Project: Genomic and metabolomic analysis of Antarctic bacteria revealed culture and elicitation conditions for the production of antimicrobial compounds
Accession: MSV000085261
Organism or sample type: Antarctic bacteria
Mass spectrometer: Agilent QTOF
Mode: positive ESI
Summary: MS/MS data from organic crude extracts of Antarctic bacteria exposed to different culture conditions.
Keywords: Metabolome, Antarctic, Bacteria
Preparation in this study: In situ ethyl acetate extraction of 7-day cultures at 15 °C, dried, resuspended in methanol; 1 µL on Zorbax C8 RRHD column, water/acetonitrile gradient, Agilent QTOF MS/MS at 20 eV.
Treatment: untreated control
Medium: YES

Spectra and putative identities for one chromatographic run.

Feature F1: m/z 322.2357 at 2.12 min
mz 305.2087 intensity 100 C19H29O3+ loss of NH3
mz 322.2341 intensity 69 C19H32NO3+ precursor
mz 154.0868 intensity 65 C8H12NO2+
mz 70.0638 intensity 30 C4H8N+
mz 306.2172 intensity 26
mz 55.0535 intensity 19 C4H7+
mz 279.2284 intensity 17 C18H31O2+ loss of HNCO
mz 138.0503 intensity 16
mz 253.1841 intensity 15
mz 121.0332 intensity 13
mz 304.2275 intensity 12 C19H30NO2+ loss of H2O
mz 95.0462 intensity 10
mz 60.0427 intensity 10 C2H6NO+
mz 109.0474 intensity 8
Result: Composition C19H32NO3+; not identified further. Estimated probability 0.90.

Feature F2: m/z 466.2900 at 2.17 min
mz 325.2728 intensity 100 C20H37O3+
mz 326.2784 intensity 23
mz 466.2930 intensity 17 C22H45NO7P+ precursor
mz 327.2787 intensity 5
mz 451.3648 intensity 1
mz 62.0602 intensity 1
Result: Fragments are those of a lysophosphatidylethanolamine. Mass fits LPE 17:1, C22H44NO7P, as [M+H]+.

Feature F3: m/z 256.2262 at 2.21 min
mz 57.0692 intensity 100 C4H9+
mz 127.1107 intensity 69 C8H15O+
mz 212.1387 intensity 37
mz 60.0443 intensity 19 C2H6NO+
mz 196.2032 intensity 17
mz 156.0772 intensity 12
mz 213.1406 intensity 11
mz 214.2118 intensity 11
mz 143.0711 intensity 7
mz 144.0735 intensity 7
mz 230.0216 intensity 7
mz 167.0893 intensity 5
mz 197.1902 intensity 5 C13H25O+ loss of C2H5NO
mz 203.1023 intensity 4
Result: Composition C15H30NO2+; not identified further. Estimated probability 0.92.

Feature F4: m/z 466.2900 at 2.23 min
mz 325.2746 intensity 100 C20H37O3+
mz 466.2942 intensity 44 C22H45NO7P+ precursor
mz 448.2812 intensity 31 C22H43NO6P+ loss of H2O
mz 62.0600 intensity 30 C2H8NO+
mz 453.3437 intensity 13
mz 239.1610 intensity 12 C14H23O3+
mz 326.2693 intensity 11 C19H36NO3+
mz 295.2825 intensity 11
mz 137.0611 intensity 8
mz 97.0618 intensity 7
mz 356.2132 intensity 6
mz 251.2324 intensity 6
mz 449.2888 intensity 5
mz 329.7453 intensity 4
Result: Lipid: LPE 17:1 (C22H44NO7P, [M+H]+).

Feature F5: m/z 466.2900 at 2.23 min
mz 325.2701 intensity 100 C20H37O3+
mz 89.0594 intensity 27 C4H9O2+
mz 326.2753 intensity 15
mz 133.0845 intensity 14 C6H13O3+
mz 62.0585 intensity 11 C2H8NO+
mz 155.0072 intensity 11
mz 71.0857 intensity 9 C5H11+
mz 215.1916 intensity 8
mz 123.1119 intensity 8
mz 452.1197 intensity 7
mz 57.0707 intensity 7 C4H9+
mz 384.7744 intensity 6
mz 215.2067 intensity 6
mz 57.0335 intensity 6 C3H5O+
Result: Level 3: LPE 17:1 | C22H44NO7P | [M+H]+.

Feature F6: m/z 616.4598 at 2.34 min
mz 89.0581 intensity 100 C4H9O2+
mz 177.1094 intensity 20
mz 57.0702 intensity 16 C4H9+
mz 314.2779 intensity 16
mz 71.0848 intensity 11 C5H11+
mz 117.0964 intensity 9
mz 85.1014 intensity 8 C6H13+
mz 59.0475 intensity 8 C3H7O+
mz 264.0251 intensity 8
mz 580.4620 intensity 8
mz 87.0446 intensity 8 C4H7O2+
mz 133.0840 intensity 8 C6H13O3+
mz 185.1335 intensity 7 C14H17+
mz 111.1193 intensity 4
Result: Ion C30H66NO11+, likely [M+NH4]+ of C30H62O11; structure open. Class: Organooxygen compounds. Estimated probability 0.92.
Structure candidates for C30H62O11 [M+NH4]+, most likely first: 0.46 CCCCCCCCCCOCCOCCOCCOCCOCCOCCOCCOCCOCCOCCO | 0.54 other

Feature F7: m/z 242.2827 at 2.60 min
mz 242.2838 intensity 100 C16H36N+ precursor
mz 57.0696 intensity 19 C4H9+
mz 71.0831 intensity 8
mz 85.0994 intensity 4 C6H13+
mz 157.1052 intensity 3
mz 69.0725 intensity 2
Result: Composition C16H36N+; not identified further. Class: Organonitrogen compounds. Estimated probability 1.00.

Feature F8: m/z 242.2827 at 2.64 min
mz 242.2827 intensity 100 C16H36N+ precursor
mz 57.0696 intensity 25 C4H9+
mz 71.0856 intensity 15 C5H11+
mz 85.1009 intensity 14 C6H13+
mz 86.1014 intensity 4
mz 216.1175 intensity 2
Result: Composition C16H36N+; not identified further. Class: Organonitrogen compounds. Estimated probability 1.00.

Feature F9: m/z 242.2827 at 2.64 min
mz 57.0692 intensity 100 C4H9+
mz 71.0849 intensity 39 C5H11+
mz 85.1011 intensity 28 C6H13+
mz 58.0730 intensity 27
mz 120.0421 intensity 7
mz 83.0837 intensity 7 C6H11+
mz 174.0888 intensity 6
mz 72.0868 intensity 5
mz 108.0953 intensity 3
mz 119.0828 intensity 2
mz 161.1269 intensity 2
mz 196.9608 intensity 1
Result: Composition C16H36N+; not identified further. Class: Organonitrogen compounds. Estimated probability 1.00.

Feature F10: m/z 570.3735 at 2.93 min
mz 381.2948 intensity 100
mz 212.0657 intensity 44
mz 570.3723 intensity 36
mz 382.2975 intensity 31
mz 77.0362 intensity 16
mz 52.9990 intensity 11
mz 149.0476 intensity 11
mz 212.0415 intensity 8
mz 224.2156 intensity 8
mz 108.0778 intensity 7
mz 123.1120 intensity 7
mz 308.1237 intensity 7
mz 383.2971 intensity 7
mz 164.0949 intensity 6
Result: Not annotated.

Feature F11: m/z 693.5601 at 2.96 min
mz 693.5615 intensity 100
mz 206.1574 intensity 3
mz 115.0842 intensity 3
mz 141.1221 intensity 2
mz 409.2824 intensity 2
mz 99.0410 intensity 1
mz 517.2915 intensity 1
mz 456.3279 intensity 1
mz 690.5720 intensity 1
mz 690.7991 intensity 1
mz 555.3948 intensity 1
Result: No confident match or formula.

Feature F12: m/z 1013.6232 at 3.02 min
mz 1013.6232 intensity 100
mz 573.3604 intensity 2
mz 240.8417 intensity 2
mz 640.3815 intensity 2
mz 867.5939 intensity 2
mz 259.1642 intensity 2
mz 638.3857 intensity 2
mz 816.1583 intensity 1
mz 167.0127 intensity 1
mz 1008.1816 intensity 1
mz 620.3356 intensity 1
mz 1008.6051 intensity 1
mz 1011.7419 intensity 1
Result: Not annotated.

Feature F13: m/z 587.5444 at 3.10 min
mz 587.5481 intensity 100 C36H72N2NaO2+ precursor
mz 454.4385 intensity 1 C30H57NNa+
mz 216.1695 intensity 1 C13H23NNa+
mz 378.1221 intensity 1
Result: Ion C36H72N2NaO2+, likely [M+Na]+ of C36H72N2O2; structure open. This ion alone may not settle the call. Estimated probability 0.91.

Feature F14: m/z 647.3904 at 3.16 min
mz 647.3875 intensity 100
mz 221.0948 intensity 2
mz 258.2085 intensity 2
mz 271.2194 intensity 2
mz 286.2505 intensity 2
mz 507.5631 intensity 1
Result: No confident match or formula.

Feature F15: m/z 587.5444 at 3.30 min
mz 587.5458 intensity 100 C36H72N2NaO2+ precursor
mz 121.0608 intensity 5 C6H10NaO+
mz 90.9774 intensity 5
mz 71.0825 intensity 4
mz 571.3836 intensity 3
mz 346.3054 intensity 3 C21H41NNaO+
mz 361.1905 intensity 2
mz 85.0677 intensity 1
Result: Ion C36H72N2NaO2+, likely [M+Na]+ of C36H72N2O2; structure open. This ion alone may not settle the call. Estimated probability 0.92.

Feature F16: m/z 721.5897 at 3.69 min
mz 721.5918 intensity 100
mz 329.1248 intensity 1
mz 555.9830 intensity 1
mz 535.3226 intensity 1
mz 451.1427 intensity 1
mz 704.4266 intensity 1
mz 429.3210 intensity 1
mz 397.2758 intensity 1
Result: No confident match or formula.

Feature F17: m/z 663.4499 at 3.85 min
mz 607.3893 intensity 100 C38H56O4P+ loss of C4H8
mz 663.4474 intensity 97 C42H64O4P+ precursor
mz 608.3906 intensity 45
mz 552.3257 intensity 29
mz 496.2669 intensity 28
mz 495.2637 intensity 26 C30H40O4P+
mz 439.1988 intensity 21
mz 551.3320 intensity 19 C34H48O4P+
mz 609.3882 intensity 16
mz 439.2155 intensity 11
mz 85.1005 intensity 7
mz 610.4286 intensity 5
mz 327.0948 intensity 5
mz 553.3275 intensity 4
Result: Formula C42H63O4P, ion [M+H]+. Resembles Tris(2,4-di-tert-butylphenyl)phosphate (CC(C)(C)c1ccc(OP(=O)(Oc2ccc(C(C)(C)C)cc2C(C)(C)C)Oc2ccc(C(C)(C)C)cc2C(C)(C)C)c(C(C)(C)C)c1) but not peak for peak; possibly an isomer.

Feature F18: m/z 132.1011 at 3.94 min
mz 73.0274 intensity 100 C3H5O2+ loss of C3H9N
mz 132.1013 intensity 91 C6H14NO2+ precursor
mz 60.0811 intensity 24 C3H10N+ loss of C3H4O2
mz 86.0948 intensity 8 C5H12N+ loss of CH2O2
mz 91.0505 intensity 3
mz 105.0784 intensity 2
Result: Composition C6H14NO2+; not identified further. Estimated probability 1.00.
Structure candidates for C6H14NO2 [M]+, most likely first: 0.46 2-formyloxyethyl(trimethyl)azanium, C[N+](C)(C)CCOC=O | 0.54 other

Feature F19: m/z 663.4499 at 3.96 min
mz 495.2617 intensity 100 C30H40O4P+
mz 439.1986 intensity 77 C26H32O4P+
mz 57.0686 intensity 76 C4H9+
mz 311.2906 intensity 48
mz 496.2689 intensity 38
mz 551.3199 intensity 31
mz 69.0683 intensity 26 C5H9+
mz 552.3250 intensity 26
mz 59.0583 intensity 25
mz 440.2003 intensity 23
mz 107.9649 intensity 18
mz 141.1703 intensity 17
mz 353.1464 intensity 16
mz 207.0667 intensity 16
Result: Composition C42H64O4P+; not identified further. Class: Organic phosphoric acids and derivatives. Estimated probability 0.96.
Structure candidates for C42H63O4P [M+H]+, most likely first: 0.08 Tris(2,4-di-tert-butylphenyl)phosphate, CC(C)(C)c1ccc(OP(=O)(Oc2ccc(C(C)(C)C)cc2C(C)(C)C)Oc2ccc(C(C)(C)C)cc2C(C)(C)C)c(C(C)(C)C)c1 | 0.05 tris(2,6-ditert-butylphenyl) phosphate, CC(C)(C)c1cccc(C(C)(C)C)c1OP(=O)(Oc1c(C(C)(C)C)cccc1C(C)(C)C)Oc1c(C(C)(C)C)cccc1C(C)(C)C | 0.05 tris[2-(2,4,4-trimethylpentan-2-yl)phenyl] phosphate, CC(C)(C)CC(C)(C)c1ccccc1OP(=O)(Oc1ccccc1C(C)(C)CC(C)(C)C)Oc1ccccc1C(C)(C)CC(C)(C)C | 0.82 other

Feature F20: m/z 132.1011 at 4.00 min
mz 58.0657 intensity 100 C3H8N+ loss of C3H6O2
mz 60.0803 intensity 37 C3H10N+ loss of C3H4O2
mz 59.0729 intensity 13
mz 65.0392 intensity 9 C5H5+ loss of CH9NO2
mz 57.0562 intensity 8
mz 56.0504 intensity 7 C3H6N+ loss of C3H8O2
mz 89.0359 intensity 5
mz 59.0172 intensity 4
mz 73.0283 intensity 3
mz 102.9535 intensity 1
mz 63.9302 intensity 1
Result: Composition C6H14NO2+; not identified further. Class: Organonitrogen compounds. Estimated probability 1.00.
Structure candidates for C6H13NO2 [M+H]+, most likely first: 0.51 Beta-alanine betaine, C[N+](C)(C)CCC(=O)[O-] | 0.49 other

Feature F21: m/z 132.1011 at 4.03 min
mz 73.0281 intensity 100 C3H5O2+ loss of C3H9N
mz 58.0653 intensity 88 C3H8N+ loss of C3H6O2
mz 132.1009 intensity 73 C6H14NO2+ precursor
mz 59.0735 intensity 72
mz 60.0801 intensity 70 C3H10N+ loss of C3H4O2
mz 108.0461 intensity 11
mz 119.0824 intensity 10
mz 63.9268 intensity 10
mz 86.0997 intensity 8
mz 103.0524 intensity 7
mz 104.1073 intensity 7 C5H14NO+ loss of CO
mz 61.0826 intensity 7
mz 107.0505 intensity 6
mz 90.0334 intensity 6
Result: Composition C6H14NO2+; not identified further. Class: Organonitrogen compounds. Estimated probability 1.00.
Structure candidates for C6H13NO2 [M+H]+, most likely first: 0.52 Beta-alanine betaine, C[N+](C)(C)CCC(=O)[O-] | 0.48 other

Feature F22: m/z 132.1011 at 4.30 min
mz 132.1012 intensity 100 C6H14NO2+ precursor
mz 59.0733 intensity 72
mz 58.0656 intensity 61 C3H8N+ loss of C3H6O2
mz 60.0811 intensity 20 C3H10N+ loss of C3H4O2
mz 73.0281 intensity 14 C3H5O2+ loss of C3H9N
mz 107.0463 intensity 7
mz 77.0417 intensity 4
mz 79.9391 intensity 3
mz 74.0580 intensity 2
Result: Composition C6H14NO2+; not identified further. Class: Organonitrogen compounds. Estimated probability 1.00.
Structure candidates for C6H13NO2 [M+H]+, most likely first: 0.53 Beta-alanine betaine, C[N+](C)(C)CCC(=O)[O-] | 0.47 other

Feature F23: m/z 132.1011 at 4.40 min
mz 58.0653 intensity 100 C3H8N+ loss of C3H6O2
mz 132.1020 intensity 90 C6H14NO2+ precursor
mz 60.0807 intensity 44 C3H10N+ loss of C3H4O2
mz 59.0732 intensity 37
mz 73.0290 intensity 33 C3H5O2+ loss of C3H9N
mz 92.8974 intensity 16
mz 108.0510 intensity 6
mz 77.0413 intensity 4
mz 104.9382 intensity 4
mz 79.9429 intensity 3
mz 61.0882 intensity 3
mz 74.0600 intensity 2
mz 90.9012 intensity 2
mz 79.0605 intensity 2
Result: Composition C6H14NO2+; not identified further. Class: Organonitrogen compounds. Estimated probability 1.00.
Structure candidates for C6H13NO2 [M+H]+, most likely first: 0.52 Beta-alanine betaine, C[N+](C)(C)CCC(=O)[O-] | 0.48 other
